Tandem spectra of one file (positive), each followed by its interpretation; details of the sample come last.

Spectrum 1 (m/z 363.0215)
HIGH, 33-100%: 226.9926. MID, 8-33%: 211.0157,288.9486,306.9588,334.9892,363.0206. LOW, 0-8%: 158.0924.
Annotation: Coumaphos, CCOP(=S)(OCC)Oc1ccc2c(C)c(Cl)c(=O)oc2c1; C14H16ClO5PS, [M+H]+. No standard was run. Likely class: Coumarins and derivatives. (p = 0.91). Retention time: 1961 s.
Structure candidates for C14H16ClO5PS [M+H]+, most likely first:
  0.91 Coumaphos, CCOP(=S)(OCC)Oc1ccc2c(C)c(Cl)c(=O)oc2c1
  0.09 other
Peaks:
  m/z 288.9486 C10H7ClO4PS+ (C4H10O lost)
  m/z 363.0206 precursor

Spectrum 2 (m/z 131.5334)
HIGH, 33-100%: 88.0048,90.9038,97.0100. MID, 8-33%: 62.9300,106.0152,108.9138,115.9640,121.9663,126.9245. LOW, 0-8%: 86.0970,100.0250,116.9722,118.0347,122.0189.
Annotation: Unknown. Retention time: 2237 s.

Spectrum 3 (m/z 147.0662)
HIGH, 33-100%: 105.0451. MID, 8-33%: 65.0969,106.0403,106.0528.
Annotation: C7H7N4+; most likely C7H6N4 as [M+H]+. No structure assigned. (p = 0.96). Retention time: 3300 s.
Structure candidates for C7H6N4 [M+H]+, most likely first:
  0.22 1,2,4-benzotriazin-3-amine, Nc1nnc2ccccc2n1
  0.06 pyrimido[2,1-c][1,2,4]triazepine, C1=CN2C=CC=NC2=NN=C1
  0.72 other
Peaks:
  m/z 105.0451 C6H5N2+ (CH2N2 lost)
  m/z 106.0403 C5H4N3+ (C2H3N lost)
  m/z 106.0528 C6H6N2+•

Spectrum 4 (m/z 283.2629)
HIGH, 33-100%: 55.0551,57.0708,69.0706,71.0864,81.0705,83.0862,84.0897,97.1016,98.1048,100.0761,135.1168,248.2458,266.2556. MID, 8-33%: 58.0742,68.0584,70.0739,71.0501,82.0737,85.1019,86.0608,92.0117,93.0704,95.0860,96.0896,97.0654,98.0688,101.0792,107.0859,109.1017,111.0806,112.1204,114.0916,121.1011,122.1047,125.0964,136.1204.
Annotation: Ion formula C18H35O2+; adduct and structure open. (p = 1.00). Retention time: 2612 s.
Peaks:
  m/z 55.0551 C4H7+
  m/z 57.0708 C4H9+
  m/z 69.0706 C5H9+
  m/z 71.0501 C4H7O+
  m/z 71.0864 C5H11+
  m/z 81.0705 C6H9+
  m/z 83.0862 C6H11+
  m/z 85.1019 C6H13+
  m/z 93.0704 C7H9+
  m/z 95.0860 C7H11+
  m/z 97.0654 C6H9O+
  m/z 97.1016 C7H13+
  m/z 107.0859 C8H11+
  m/z 109.1017 C8H13+
  m/z 111.0806 C7H11O+
  m/z 121.1011 C9H13+
  m/z 125.0964 C8H13O+
  m/z 135.1168 C10H15+

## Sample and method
Acquired on: Q Exactive
Method: iterative inclusion list acquisition
Run type: pooled QC
Project: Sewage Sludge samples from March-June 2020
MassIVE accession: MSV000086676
